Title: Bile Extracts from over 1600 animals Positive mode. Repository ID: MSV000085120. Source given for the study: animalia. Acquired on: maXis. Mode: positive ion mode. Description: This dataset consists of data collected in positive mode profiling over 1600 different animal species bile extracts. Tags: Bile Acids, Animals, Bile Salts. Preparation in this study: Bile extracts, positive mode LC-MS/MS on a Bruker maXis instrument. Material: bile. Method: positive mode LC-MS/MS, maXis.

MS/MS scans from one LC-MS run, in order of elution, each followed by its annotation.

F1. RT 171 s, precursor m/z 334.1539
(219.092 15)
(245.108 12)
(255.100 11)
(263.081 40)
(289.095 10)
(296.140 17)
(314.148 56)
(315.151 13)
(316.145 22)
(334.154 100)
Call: C17H21FN3O3+; most likely C17H20FN3O3 as [M+H]+. No structure assigned. Class: Quinolines and derivatives. (p = 0.97).
Peak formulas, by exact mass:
  334.154 C17H21FN3O3+ precursor
  316.145 C17H19FN3O2+ (H2O lost)
  314.148 C17H20N3O3+ (HF lost)
  263.081 C13H12FN2O3+ (C4H9N lost)
  219.092 C12H12FN2O+
Candidates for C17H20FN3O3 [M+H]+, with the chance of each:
  CCNCCNc1cc2c(cc1F)c(=O)c(C(=O)O)cn2C1CC1, p=0.50
  Cc1c(F)c(NCC(C)N)cc2c1c(=O)c(C(=O)O)cn2C1CC1, p=0.03
  something else, p=0.47

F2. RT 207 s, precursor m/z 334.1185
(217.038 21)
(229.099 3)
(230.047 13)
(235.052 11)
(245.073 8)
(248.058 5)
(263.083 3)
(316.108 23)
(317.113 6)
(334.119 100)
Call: C16H17FN3O4+; most likely C16H16FN3O4 as [M+H]+. No structure assigned. (p = 0.95).
Peak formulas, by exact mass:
  334.119 C16H17FN3O4+ precursor
  316.108 C16H15FN3O3+ (H2O lost)
  263.083 C13H12FN2O3+ (C3H5NO lost)
  229.099 C10H14FN2O3+
Candidates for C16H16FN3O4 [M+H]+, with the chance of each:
  O=CNCCNc1cc2c(cc1F)c(=O)c(C(=O)O)cn2C1CC1 (in silico), p=0.11
  CCn1cc(C(=O)O)c(=O)c2cc(F)c(N3CCNC(=O)C3)cc21, p=0.04
  something else, p=0.85

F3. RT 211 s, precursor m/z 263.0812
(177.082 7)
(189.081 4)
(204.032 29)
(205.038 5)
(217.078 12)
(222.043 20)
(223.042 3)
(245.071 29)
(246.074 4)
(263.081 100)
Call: C13H12FN2O3+; most likely C13H11FN2O3 as [M+H]+. No structure assigned. Class: Quinolines and derivatives. (p = 0.99).
Peak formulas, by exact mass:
  263.081 C13H12FN2O3+ precursor
  245.071 C13H10FN2O2+ (H2O lost)
  222.043 C10H7FN2O3+•
  204.032 C10H5FN2O2+•
  189.081 C11H10FN2+ (C2H2O3 lost)
  177.082 C10H10FN2+ (C3H2O3 lost)
Candidates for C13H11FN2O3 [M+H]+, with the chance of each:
  Nc1cc2c(cc1F)c(=O)c(C(=O)O)cn2C1CC1, p=0.38
  something else, p=0.62

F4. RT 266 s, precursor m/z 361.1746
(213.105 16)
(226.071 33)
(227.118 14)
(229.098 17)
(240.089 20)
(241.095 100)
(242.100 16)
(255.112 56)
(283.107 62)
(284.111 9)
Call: C19H25N2O5+; most likely C19H24N2O5 as [M+H]+. No structure assigned. (p = 0.92).
Peak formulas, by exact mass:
  283.107 C16H15N2O3+ (C3H10O2 lost)
  255.112 C15H15N2O2+
  241.095 C14H13N2O2+
  240.089 C14H12N2O2+•
  227.118 C14H15N2O+
  226.071 C10H12NO5+

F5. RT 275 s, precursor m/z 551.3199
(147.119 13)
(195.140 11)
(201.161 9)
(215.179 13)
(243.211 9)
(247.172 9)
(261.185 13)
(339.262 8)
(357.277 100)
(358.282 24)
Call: Neutral formula C30H48O10 ([M+H-H2O]+); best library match 23-carboxy-7-hydroxy-24-norcholan-3-yl b-D-glucopyranosiduronic acid, SMILES CC(CCC(=O)O)C1CCC2C3C(O)CC4CC(OC5OC(C(=O)O)C(O)C(O)C5O)CCC4(C)C3CCC12C. Could also be CC(CCC(=O)O)C1CCC2C3CCC4CC(OC5OC(C(=O)O)C(O)C(O)C5O)CCC4(C)C3CC(O)C12C. Class: Lipids and lipid-like molecules > Steroids and steroid derivatives.
Peak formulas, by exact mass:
  357.277 C24H37O2+
  261.185 C17H25O2+
  215.179 C16H23+

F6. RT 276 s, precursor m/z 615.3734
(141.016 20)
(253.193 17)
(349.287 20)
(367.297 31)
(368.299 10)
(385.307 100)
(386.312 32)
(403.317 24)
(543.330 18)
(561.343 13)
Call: C32H55O11+; most likely C32H54O11 as [M+H]+. No structure assigned. Class: Steroids and steroid derivatives. (p = 0.92).
Peak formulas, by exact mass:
  561.343 C32H49O8+ (3 H2O lost)
  543.330 C32H47O7+ (H8O4 lost)
  403.317 C26H43O3+
  385.307 C26H41O2+
  253.193 C19H25+

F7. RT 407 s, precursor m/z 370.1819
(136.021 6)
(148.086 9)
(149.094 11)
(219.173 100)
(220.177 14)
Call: The ion is C22H28NO2S+. Class: Benzothiazoles. (p = 0.96).
Peak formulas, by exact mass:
  219.173 C15H23O+
  136.021 C7H6NS+
